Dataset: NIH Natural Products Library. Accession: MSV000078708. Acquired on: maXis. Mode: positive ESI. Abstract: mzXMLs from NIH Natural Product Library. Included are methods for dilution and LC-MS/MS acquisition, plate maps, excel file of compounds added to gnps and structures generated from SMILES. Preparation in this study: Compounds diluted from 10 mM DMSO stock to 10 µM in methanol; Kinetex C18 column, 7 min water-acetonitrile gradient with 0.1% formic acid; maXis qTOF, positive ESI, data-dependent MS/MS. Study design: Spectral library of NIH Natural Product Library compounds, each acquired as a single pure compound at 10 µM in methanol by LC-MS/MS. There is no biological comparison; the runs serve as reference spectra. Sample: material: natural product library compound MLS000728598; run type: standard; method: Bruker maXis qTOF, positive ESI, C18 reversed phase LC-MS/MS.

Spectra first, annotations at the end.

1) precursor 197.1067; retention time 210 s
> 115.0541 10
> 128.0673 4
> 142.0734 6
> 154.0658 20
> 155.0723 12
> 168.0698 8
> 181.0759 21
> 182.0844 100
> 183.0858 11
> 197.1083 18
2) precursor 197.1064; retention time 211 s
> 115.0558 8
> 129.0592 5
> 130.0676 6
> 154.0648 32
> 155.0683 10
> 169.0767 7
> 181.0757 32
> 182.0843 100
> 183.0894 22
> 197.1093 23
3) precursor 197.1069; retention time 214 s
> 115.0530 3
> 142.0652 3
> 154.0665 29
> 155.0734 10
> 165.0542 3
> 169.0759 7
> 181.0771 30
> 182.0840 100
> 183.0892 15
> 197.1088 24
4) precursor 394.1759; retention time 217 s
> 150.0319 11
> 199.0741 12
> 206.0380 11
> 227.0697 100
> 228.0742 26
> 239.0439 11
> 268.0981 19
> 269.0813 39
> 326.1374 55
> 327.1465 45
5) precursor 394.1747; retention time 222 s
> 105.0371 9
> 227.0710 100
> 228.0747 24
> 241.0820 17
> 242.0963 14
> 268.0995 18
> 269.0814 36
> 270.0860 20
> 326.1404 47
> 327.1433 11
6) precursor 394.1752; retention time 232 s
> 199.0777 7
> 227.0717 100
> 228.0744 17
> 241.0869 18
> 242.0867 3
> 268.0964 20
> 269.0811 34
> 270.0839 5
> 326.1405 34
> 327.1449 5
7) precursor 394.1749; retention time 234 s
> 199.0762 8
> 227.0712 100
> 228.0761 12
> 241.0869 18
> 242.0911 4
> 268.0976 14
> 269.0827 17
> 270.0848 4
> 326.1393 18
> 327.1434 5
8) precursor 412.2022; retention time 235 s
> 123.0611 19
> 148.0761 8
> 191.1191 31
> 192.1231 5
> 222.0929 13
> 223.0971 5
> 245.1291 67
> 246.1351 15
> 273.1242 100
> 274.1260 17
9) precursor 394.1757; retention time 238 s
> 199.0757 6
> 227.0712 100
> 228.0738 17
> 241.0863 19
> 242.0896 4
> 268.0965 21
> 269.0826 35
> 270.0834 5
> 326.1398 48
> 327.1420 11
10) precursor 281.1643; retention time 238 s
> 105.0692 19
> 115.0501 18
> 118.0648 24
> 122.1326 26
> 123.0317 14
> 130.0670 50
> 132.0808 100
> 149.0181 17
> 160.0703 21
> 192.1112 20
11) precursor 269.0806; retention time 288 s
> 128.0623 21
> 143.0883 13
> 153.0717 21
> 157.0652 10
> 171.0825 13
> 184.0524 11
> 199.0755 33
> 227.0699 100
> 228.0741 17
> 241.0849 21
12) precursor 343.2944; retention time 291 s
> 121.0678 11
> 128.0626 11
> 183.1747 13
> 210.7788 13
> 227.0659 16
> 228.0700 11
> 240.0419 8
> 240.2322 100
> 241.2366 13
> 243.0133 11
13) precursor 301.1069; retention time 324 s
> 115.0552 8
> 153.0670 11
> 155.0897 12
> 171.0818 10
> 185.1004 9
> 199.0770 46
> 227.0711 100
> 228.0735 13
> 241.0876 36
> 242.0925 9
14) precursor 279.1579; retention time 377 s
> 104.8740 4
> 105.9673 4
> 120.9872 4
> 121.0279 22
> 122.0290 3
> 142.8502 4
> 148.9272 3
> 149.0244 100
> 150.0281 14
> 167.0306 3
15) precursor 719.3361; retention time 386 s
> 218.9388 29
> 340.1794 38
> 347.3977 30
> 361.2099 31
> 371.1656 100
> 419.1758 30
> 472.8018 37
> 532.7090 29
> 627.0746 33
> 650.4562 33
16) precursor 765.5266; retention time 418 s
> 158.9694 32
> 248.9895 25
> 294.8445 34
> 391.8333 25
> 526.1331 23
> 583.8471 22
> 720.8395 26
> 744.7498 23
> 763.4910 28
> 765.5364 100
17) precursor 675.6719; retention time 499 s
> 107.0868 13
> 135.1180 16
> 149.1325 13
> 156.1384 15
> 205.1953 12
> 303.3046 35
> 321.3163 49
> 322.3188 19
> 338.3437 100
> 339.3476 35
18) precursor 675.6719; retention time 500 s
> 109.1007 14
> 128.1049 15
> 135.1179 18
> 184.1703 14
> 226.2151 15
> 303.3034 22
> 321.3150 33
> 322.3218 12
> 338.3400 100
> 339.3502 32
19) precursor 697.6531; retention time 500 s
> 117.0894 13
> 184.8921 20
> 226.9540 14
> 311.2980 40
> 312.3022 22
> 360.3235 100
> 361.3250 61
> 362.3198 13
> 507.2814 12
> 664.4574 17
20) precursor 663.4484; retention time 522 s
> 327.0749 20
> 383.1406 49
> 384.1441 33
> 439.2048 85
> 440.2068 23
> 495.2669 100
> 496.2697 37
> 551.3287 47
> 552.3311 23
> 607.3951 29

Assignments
1 (197.1067): C13H13N2+; most likely C13H12N2 as [M+H]+. No structure assigned.
Peak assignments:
  197.1083 C13H13N2+ (precursor)
  181.0759 C12H9N2+ loss of CH4
  154.0658 C11H8N+ loss of C2H5N
  115.0541 C9H7+ loss of C4H6N2
Structure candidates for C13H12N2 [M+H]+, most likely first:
  0.30 Ethylbeta-carboline, CCc1nccc2c1[nH]c1ccccc12
  0.70 not listed
2 (197.1064): C13H13N2+; most likely C13H12N2 as [M+H]+. No structure assigned.
Peak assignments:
  197.1093 C13H13N2+ (precursor)
  181.0757 C12H9N2+ loss of CH4
  169.0767 C11H9N2+ loss of C2H4
  154.0648 C11H8N+ loss of C2H5N
  115.0558 C9H7+ loss of C4H6N2
Structure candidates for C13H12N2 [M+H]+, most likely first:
  0.30 Ethylbeta-carboline, CCc1nccc2c1[nH]c1ccccc12
  0.70 not listed
3 (197.1069): C13H13N2+; most likely C13H12N2 as [M+H]+. No structure assigned.
Peak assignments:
  197.1088 C13H13N2+ (precursor)
  181.0771 C12H9N2+ loss of CH4
  169.0759 C11H9N2+ loss of C2H4
  154.0665 C11H8N+ loss of C2H5N
Structure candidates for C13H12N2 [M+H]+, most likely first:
  0.30 Ethylbeta-carboline, CCc1nccc2c1[nH]c1ccccc12
  0.70 not listed
4 (394.1759): C22H23N3O4, [M+H]+: Cc1coc2cc3oc(=O)c(CCC(=O)NCCCn4ccnc4)c(C)c3cc12 or an isomer (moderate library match).
Peak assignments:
  326.1374 C19H20NO4+ loss of C3H4N2
  269.0813 C16H13O4+
  268.0981 C16H14NO3+
  227.0697 C14H11O3+
5 (394.1747): C22H24N3O4+; most likely C22H23N3O4 as [M+H]+. No structure assigned.
Peak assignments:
  326.1404 C19H20NO4+ loss of C3H4N2
  270.0860 C14H12N3O3+
  269.0814 C16H13O4+
  268.0995 C16H14NO3+
  242.0963 C18H12N+
  227.0710 C14H11O3+
Structure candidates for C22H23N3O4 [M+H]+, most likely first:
  0.23 Cc1coc2cc3oc(=O)c(CCC(=O)NCCCn4ccnc4)c(C)c3cc12
  0.77 not listed
6 (394.1752): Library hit: Cc1coc2cc3oc(=O)c(CCC(=O)NCCCn4ccnc4)c(C)c3cc12; C22H23N3O4; [M+H]+. A positional isomer or stereoisomer could give the same spectrum.
Peak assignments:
  326.1405 C19H20NO4+ from *CCCNC(=O)CCc1c(C)c2cc3c(C)coc3cc2oc1=O
  269.0811 C16H13O4+ from *C(=O)CCc1c(C)c2cc3c(C)coc3cc2oc1=O
  268.0964 C16H14NO3+
  241.0869 C15H13O3+ from *CCc1c(C)c2cc3c(C)coc3cc2oc1=O
  227.0717 C14H11O3+ from *Cc1c(C)c2cc3c(C)coc3cc2oc1=O
  199.0777 C13H11O2+
7 (394.1749): [M+H]+ of C22H23N3O4; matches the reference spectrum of Cc1coc2cc3oc(=O)c(CCC(=O)NCCCn4ccnc4)c(C)c3cc12.
Peak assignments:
  326.1393 C19H20NO4+ from *CCCNC(=O)CCc1c(C)c2cc3c(C)coc3cc2oc1=O
  269.0827 C16H13O4+ from *C(=O)CCc1c(C)c2cc3c(C)coc3cc2oc1=O
  268.0976 C16H14NO3+
  241.0869 C15H13O3+ from *CCc1c(C)c2cc3c(C)coc3cc2oc1=O
  227.0712 C14H11O3+ from *Cc1c(C)c2cc3c(C)coc3cc2oc1=O
  199.0762 C13H11O2+
8 (412.2022): Level 2: C23H26FN3O3 | [M+H]+ | O=C(CCC(=O)N1CC2CC(C1)c1cccc(=O)n1C2)NCCc1ccccc1F.
Peak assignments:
  273.1242 C15H17N2O3+ from *C(=O)CCC(=O)N1CC2CC(C1)c1cccc(=O)n1C2
  123.0611 C8H8F+ from *CCc1ccccc1F
9 (394.1757): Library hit: c1cncn1CCCNC(=O)CCc1c(C)c2cc3c(C)coc3cc2oc1=O; C22H23N3O4; [M+H]+. Regioisomers cannot be ruled out by MS2.
Peak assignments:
  326.1398 C19H20NO4+ from *CCCNC(=O)CCc1c(C)c2cc3c(C)coc3cc2oc1=O
  269.0826 C16H13O4+ from *C(=O)CCc1c(C)c2cc3c(C)coc3cc2oc1=O
  268.0965 C16H14NO3+
  241.0863 C15H13O3+ from *CCc1c(C)c2cc3c(C)coc3cc2oc1=O
  227.0712 C14H11O3+ from *Cc1c(C)c2cc3c(C)coc3cc2oc1=O
  199.0757 C13H11O2+
10 (281.1643): C18H21N2O+; most likely C18H20N2O as [M+H]+. No structure assigned.
Peak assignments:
  132.0808 C9H10N+
  130.0670 C9H8N+
  118.0648 C8H8N+
  105.0692 C8H9+
Structure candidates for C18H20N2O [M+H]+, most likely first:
  0.29 O=C(NCCc1ccccc1)C1Cc2ccccc2CN1
  0.07 CCc1ccccc1NC(=O)C1Cc2ccccc2CN1
  0.64 not listed
11 (269.0806): The ion is C16H13O4+.
Peak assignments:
  241.0849 C15H13O3+ loss of CO
  227.0699 C14H11O3+ loss of C2H2O
  199.0755 C13H11O2+ loss of C3H2O2
  171.0825 C12H11O+ loss of C4H2O3
  157.0652 C11H9O+
  153.0717 C12H9+
12 (343.2944): The ion is C19H39N2O3+.
Peak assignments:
  240.2322 C15H30NO+
  183.1747 C12H23O+
13 (301.1069): C17H17O5+; most likely C17H16O5 as [M+H]+. No structure assigned.
Peak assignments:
  241.0876 C15H13O3+ loss of C2H4O2
  227.0711 C14H11O3+ loss of C3H6O2
  199.0770 C13H11O2+
  171.0818 C12H11O+
  115.0552 C9H7+
14 (279.1579): C16H23O4+; most likely C16H22O4 as [M+H]+. No structure assigned.
Peak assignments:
  149.0244 C8H5O3+
  121.0279 C7H5O2+
Structure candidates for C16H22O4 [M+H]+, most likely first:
  0.21 Diisobutyl phthalate, CC(C)COC(=O)c1ccccc1C(=O)OCC(C)C
  0.09 Dibutyl phthalate, CCCCOC(=O)c1ccccc1C(=O)OCCCC
  0.09 Octyl hydrogen phthalate, CCCCCCCCOC(=O)c1ccccc1C(=O)O
  0.61 not listed
15 (719.3361): Unknown.
16 (765.5266): Not annotated.
17 (675.6719): The ion is C44H87N2O2+.
Peak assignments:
  338.3437 C22H44NO+
  321.3163 C22H41O+
  205.1953 C15H25+
  156.1384 C9H18NO+
  149.1325 C11H17+
  135.1180 C10H15+
  107.0868 C8H11+
18 (675.6719): The ion is C44H87N2O2+.
Peak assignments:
  338.3400 C22H44NO+
  321.3150 C22H41O+
  226.2151 C14H28NO+
  184.1703 C11H22NO+
  135.1179 C10H15+
  109.1007 C8H13+
19 (697.6531): The ion is C44H86N2NaO2+. This ion alone may not settle the call.
Peak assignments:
  361.3250 C23H41N2O+
  311.2980 C20H39O2+
  117.0894 C6H13O2+
20 (663.4484): C42H63O4P, [M+H]+: Tris(2,4-di-tert-butylphenyl)phosphate or an isomer (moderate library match). CC(C)(C)c1ccc(OP(=O)(Oc2ccc(C(C)(C)C)cc2C(C)(C)C)Oc2ccc(C(C)(C)C)cc2C(C)(C)C)c(C(C)(C)C)c1.
Peak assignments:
  607.3951 C38H56O4P+ loss of C4H8
  551.3287 C34H48O4P+
  495.2669 C30H40O4P+
  439.2048 C26H32O4P+
  383.1406 C22H24O4P+
